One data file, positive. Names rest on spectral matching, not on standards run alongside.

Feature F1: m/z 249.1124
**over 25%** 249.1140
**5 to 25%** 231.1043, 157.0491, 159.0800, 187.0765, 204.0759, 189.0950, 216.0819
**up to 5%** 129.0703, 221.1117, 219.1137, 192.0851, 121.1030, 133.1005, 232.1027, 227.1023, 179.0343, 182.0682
The ion is C14H17O4+. Confidence 0.95. Retention 2.7 min.

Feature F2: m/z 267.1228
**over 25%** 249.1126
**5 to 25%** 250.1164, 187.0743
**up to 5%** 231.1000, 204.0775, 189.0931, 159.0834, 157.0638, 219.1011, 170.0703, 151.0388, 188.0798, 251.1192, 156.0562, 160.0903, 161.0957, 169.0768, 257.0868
Likely formula C14H18O5 ([M+H]+, ion C14H19O5+). Confidence 0.95. Retention 2.9 min.

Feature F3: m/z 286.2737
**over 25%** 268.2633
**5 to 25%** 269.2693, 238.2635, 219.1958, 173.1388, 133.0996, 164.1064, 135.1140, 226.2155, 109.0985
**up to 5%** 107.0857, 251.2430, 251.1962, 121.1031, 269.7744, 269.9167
Likely formula C17H35NO2 ([M+H]+, ion C17H36NO2+). Confidence 0.75. Retention 5.3 min.

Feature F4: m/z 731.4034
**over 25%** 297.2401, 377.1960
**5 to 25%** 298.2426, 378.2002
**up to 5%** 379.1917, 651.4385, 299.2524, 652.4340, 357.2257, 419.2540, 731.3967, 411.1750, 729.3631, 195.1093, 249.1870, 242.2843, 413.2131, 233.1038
The ion is C32H68NaO12S2+. Likely class: Organic sulfuric acids and derivatives. Confidence 0.95. Retention 5.9 min.

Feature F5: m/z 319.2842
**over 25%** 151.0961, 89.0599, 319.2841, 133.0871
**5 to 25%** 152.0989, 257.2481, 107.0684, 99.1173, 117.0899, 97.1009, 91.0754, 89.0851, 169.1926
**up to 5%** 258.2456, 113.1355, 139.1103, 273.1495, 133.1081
C18H38O4, [M+H]+: Triethylene Glycol Monododecyl Ether or an isomer (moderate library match). C(CCCCCCCCCCC)OCCOCCOCCO The spectrum does not place double bonds or branches. Retention 6.0 min.

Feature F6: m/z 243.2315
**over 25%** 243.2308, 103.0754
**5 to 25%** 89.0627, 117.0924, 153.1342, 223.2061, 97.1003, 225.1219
Likely formula C15H30O2 ([M+H]+, ion C15H31O2+). Confidence 0.99. Retention 7.3 min.
Candidates for C15H30O2 [M+H]+, with the chance of each: 44% Methyl tetradecanoate, CCCCCCCCCCCCCC(=O)OC | 27% Ethyl tridecanoate, CCCCCCCCCCCCC(=O)OCC | 29% none of these

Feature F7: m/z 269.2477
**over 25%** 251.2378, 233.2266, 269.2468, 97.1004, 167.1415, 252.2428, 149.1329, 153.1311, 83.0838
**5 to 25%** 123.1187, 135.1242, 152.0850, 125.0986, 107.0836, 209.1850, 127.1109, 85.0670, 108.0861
The ion is C17H33O2+. Confidence 0.95. Retention 7.5 min.

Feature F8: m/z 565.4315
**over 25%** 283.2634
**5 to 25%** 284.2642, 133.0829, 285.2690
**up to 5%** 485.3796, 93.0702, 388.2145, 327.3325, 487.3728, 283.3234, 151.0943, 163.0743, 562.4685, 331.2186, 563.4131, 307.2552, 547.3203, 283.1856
Likely formula C30H60O9 ([M+H]+, ion C30H61O9+). Confidence 0.92. Retention 7.6 min.
Candidates for C30H60O9 [M+H]+, with the chance of each: 54% CCCCCCCCCCCCCCCC(=O)OCCOCCOCCOCCOCCOCCOCCO | 3% CCCCCCCCC(CCCCCC)C(=O)OCCOCCOCCOCCOCCOCCOCCO (in silico) | 43% none of these

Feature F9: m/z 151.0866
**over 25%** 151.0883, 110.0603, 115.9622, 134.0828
The ion is C8H11N2O+. Confidence 1.00. Retention 9.2 min.

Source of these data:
Source: Homo sapiens
Acquired on: maXis
Preparation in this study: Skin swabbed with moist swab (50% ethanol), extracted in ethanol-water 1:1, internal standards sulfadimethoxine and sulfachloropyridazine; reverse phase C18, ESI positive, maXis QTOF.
Extract: ethanol-water 1:1
Material: facial skin swab
Method: C18 reverse phase, ESI positive, maXis
Clinical group: healthy
Dataset: Shiseido skin samples
Keywords: skin, beauty products
